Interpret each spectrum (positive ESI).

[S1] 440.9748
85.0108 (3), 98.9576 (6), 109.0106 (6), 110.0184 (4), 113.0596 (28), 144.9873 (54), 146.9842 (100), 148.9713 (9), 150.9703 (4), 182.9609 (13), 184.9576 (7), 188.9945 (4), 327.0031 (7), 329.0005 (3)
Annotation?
No annotation. Retention time: 7.8 min.

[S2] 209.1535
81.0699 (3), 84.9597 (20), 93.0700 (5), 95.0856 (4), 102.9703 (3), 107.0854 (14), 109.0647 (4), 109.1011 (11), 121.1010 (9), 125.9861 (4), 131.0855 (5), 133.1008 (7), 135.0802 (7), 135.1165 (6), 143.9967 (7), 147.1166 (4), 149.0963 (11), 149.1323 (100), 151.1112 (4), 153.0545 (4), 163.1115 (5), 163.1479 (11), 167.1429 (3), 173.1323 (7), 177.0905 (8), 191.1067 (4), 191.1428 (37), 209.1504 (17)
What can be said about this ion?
Composition C13H21O2+; not identified further. Estimated probability 1.00. Retention time: 7.7 min.
Candidates for C13H20O2 [M+H]+, with the chance of each: CC(=O)C=CC12OC1(C)CCCC2(C)C, p=11% | 3,3,5-trimethyl-4-[(E)-3-oxobut-1-enyl]cyclohexan-1-one, CC(=O)C=CC1C(C)CC(=O)CC1(C)C, p=3% | other, p=86%

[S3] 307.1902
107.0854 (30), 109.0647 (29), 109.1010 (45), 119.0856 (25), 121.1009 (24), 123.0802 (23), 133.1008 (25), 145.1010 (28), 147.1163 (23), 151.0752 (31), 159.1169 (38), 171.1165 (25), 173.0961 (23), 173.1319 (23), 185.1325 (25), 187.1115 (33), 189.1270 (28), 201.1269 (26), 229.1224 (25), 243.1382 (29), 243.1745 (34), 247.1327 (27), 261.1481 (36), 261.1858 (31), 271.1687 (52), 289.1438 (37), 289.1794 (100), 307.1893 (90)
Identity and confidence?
Composition C18H27O4+; not identified further. Estimated probability 0.99. Retention time: 7.7 min.

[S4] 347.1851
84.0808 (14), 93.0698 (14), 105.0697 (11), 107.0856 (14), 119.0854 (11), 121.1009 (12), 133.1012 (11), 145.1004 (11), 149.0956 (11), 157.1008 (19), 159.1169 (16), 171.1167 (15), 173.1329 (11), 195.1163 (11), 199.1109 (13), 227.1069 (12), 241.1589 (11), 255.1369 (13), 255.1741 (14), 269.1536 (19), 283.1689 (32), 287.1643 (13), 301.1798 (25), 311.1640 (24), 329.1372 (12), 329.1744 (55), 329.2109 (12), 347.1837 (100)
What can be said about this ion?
Formula only (level 4): ion C20H27O5+; adduct uncertain. Retention time: 7.7 min.

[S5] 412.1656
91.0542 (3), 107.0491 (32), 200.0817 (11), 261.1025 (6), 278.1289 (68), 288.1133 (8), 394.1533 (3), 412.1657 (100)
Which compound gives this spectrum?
Neutral formula C25H21N3O3 ([M+H]+); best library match Coelenteramide, SMILES O=C(Cc1ccc(O)cc1)Nc1ncc(-c2ccc(O)cc2)nc1Cc1ccccc1. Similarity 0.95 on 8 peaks. Retention time: 8.0 min.

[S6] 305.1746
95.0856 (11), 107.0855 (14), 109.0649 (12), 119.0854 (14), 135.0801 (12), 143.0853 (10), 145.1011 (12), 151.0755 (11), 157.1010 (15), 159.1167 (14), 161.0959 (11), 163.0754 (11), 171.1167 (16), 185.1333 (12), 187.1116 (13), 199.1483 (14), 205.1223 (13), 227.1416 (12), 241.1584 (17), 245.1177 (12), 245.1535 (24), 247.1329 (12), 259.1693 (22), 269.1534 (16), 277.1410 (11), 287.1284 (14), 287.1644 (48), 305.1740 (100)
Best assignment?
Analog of parthenolide (C=C1C(=O)OC2C1CCC(C)=CCCC1(C)OC21); mass difference +56.0262, +C3H4O. Likely C18H24O4, observed as [M+H]+. The scaffold is a hypothesis. Retention time: 8.0 min.

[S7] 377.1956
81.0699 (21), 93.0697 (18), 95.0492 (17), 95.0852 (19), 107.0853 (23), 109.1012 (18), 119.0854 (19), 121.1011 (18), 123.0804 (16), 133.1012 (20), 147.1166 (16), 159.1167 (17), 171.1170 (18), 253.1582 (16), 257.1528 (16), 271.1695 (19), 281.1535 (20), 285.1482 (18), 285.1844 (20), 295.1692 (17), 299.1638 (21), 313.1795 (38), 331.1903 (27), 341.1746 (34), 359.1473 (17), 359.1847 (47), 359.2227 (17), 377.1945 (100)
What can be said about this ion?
Composition C21H29O6+; not identified further. Estimated probability 1.00. Retention time: 7.7 min.

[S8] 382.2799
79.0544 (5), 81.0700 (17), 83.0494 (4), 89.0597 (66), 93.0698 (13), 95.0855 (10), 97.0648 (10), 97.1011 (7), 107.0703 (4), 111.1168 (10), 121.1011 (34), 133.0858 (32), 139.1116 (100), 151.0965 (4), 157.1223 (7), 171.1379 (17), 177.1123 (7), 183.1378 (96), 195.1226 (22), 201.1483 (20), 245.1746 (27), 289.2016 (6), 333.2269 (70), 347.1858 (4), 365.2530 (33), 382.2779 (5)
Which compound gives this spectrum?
Ion C18H40NO7+, likely [M+NH4]+ of C18H36O7; structure open. Estimated probability 1.00. Retention time: 8.1 min.

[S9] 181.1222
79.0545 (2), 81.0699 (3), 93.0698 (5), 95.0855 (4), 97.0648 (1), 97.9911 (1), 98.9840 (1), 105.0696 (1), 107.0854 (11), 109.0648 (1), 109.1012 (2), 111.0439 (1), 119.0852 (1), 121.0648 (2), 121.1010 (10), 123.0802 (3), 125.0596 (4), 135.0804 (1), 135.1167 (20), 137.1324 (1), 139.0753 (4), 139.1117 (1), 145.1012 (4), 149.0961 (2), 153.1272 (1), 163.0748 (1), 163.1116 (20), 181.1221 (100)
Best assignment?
Neutral formula C11H16O2 ([M+H]+); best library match Dihydroactinidiolide, SMILES CC1(C)CCCC2(C)OC(=O)C=C12. Stereochemistry is not determined. Class: Organoheterocyclic compounds > Benzofurans. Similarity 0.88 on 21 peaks. Retention time: 7.9 min.

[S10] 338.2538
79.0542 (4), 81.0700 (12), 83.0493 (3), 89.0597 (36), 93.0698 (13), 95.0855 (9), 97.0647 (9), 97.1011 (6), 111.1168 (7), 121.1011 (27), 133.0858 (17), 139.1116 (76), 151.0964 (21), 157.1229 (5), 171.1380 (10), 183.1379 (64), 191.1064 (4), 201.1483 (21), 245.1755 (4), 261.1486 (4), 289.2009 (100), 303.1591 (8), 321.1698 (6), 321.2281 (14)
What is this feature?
Ion C16H36NO6+, likely [M+NH4]+ of C16H32O6; structure open. Likely class: Fatty Acyls. Estimated probability 0.99. Retention time: 8.0 min.

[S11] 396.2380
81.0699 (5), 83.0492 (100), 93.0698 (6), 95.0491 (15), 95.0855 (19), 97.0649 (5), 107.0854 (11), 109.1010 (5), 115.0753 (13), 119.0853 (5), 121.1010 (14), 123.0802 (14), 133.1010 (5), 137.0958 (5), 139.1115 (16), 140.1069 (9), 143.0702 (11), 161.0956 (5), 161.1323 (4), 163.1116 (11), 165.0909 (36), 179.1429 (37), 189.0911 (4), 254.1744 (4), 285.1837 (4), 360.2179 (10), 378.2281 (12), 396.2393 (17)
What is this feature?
Composition C21H34NO6+; not identified further. Estimated probability 1.00. Retention time: 8.1 min.

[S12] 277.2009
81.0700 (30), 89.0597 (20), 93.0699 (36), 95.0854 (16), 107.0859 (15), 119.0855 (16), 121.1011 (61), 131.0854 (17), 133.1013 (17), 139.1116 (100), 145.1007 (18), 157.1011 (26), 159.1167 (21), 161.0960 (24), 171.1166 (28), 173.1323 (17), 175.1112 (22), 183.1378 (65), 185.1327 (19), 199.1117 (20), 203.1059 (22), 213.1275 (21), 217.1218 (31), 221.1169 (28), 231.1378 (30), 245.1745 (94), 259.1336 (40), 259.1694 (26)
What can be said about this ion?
Ion C14H29O5+, likely [M+H]+ of C14H28O5; structure open. Likely class: Fatty Acyls. Estimated probability 0.94. Retention time: 7.9 min.

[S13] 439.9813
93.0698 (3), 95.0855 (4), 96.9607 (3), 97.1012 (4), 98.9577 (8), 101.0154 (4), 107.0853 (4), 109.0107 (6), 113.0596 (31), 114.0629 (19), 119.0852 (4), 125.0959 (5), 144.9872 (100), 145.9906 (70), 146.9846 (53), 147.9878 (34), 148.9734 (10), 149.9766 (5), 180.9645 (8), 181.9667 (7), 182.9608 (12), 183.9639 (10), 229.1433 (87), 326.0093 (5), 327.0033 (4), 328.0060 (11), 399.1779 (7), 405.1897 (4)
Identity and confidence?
No annotation. Retention time: 7.8 min.

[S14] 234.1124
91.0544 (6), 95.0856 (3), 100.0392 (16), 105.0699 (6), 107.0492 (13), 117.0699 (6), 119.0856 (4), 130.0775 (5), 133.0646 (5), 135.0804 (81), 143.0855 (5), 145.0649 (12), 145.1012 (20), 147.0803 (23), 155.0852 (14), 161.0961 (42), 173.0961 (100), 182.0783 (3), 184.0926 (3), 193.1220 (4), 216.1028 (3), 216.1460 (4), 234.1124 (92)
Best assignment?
Composition C13H16NO3+; not identified further. Likely class: Phenol ethers. Estimated probability 1.00. Retention time: 8.1 min.

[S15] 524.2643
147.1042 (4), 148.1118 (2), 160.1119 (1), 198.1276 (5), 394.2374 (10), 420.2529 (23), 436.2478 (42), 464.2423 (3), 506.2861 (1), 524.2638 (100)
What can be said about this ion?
Ion formula probably C30H38NO7+. Estimated probability 0.69. Retention time: 8.1 min.

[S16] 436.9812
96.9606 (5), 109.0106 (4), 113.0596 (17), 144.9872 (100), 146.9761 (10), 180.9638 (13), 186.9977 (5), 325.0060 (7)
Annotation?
Not annotated. Retention time: 7.8 min.

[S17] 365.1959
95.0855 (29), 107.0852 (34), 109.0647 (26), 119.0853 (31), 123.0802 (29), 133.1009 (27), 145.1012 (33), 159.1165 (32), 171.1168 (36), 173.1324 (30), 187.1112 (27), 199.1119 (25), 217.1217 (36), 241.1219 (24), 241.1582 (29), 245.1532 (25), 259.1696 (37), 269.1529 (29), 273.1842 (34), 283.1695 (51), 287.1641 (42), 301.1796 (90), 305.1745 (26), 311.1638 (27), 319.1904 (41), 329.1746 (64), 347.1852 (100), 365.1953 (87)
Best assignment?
Ion C20H29O6+, likely [M+H]+ of C20H28O6; structure open. Estimated probability 0.91. Retention time: 7.7 min.

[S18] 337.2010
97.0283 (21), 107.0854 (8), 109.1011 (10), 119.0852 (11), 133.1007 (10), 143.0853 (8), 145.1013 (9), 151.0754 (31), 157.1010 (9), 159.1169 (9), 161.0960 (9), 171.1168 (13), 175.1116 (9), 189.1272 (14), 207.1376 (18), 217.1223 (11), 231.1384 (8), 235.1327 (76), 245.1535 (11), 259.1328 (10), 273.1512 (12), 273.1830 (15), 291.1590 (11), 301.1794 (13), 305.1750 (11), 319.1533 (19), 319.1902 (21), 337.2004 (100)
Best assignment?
Composition C19H29O5+; not identified further. Estimated probability 1.00. Retention time: 7.9 min.

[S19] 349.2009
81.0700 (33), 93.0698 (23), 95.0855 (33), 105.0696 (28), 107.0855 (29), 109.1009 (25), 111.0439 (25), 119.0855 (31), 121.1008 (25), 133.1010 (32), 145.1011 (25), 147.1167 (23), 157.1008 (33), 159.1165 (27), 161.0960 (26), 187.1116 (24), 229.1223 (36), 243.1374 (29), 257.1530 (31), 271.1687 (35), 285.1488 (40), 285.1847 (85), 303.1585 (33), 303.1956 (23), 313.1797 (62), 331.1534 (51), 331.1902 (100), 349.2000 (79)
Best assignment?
Composition C20H29O5+; not identified further. Estimated probability 1.00. Retention time: 7.7 min.

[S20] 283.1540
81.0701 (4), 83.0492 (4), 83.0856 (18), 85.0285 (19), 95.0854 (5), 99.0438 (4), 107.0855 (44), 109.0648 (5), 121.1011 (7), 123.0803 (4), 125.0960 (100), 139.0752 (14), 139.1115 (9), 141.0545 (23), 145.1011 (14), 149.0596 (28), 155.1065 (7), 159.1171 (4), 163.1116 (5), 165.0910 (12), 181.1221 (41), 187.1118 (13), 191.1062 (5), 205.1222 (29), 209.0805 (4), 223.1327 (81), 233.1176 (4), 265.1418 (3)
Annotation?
Composition C15H23O5+; not identified further. Estimated probability 1.00. Retention time: 7.9 min.

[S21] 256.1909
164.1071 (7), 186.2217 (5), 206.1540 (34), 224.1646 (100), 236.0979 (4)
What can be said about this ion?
Ion C14H26NO3+, likely [M+H]+ of C14H25NO3; structure open. Estimated probability 0.95. Retention time: 8.0 min.

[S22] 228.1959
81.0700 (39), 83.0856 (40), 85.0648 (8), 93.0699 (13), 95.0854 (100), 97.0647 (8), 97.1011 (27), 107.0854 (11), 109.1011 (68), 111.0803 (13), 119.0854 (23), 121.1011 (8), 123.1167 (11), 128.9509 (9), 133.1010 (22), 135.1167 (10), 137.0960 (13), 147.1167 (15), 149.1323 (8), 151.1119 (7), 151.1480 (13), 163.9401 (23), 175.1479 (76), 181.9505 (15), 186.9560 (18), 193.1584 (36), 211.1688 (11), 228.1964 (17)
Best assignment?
Composition C13H26NO2+; not identified further. Likely class: Fatty Acyls. Estimated probability 1.00. Retention time: 8.1 min.

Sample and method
Source given for the study: environmental samples
Instrument: Q Exactive
Preparation in this study: PPL solid-phase extraction of seawater DOM acidified to different pH; non-targeted LC-MS/MS on Q Exactive.
Treatment: sample pH 5 before extraction
Extract: PPL solid-phase extraction at pH 5
Material: seawater dissolved organic matter
Setting: coastal pier, seawater
Data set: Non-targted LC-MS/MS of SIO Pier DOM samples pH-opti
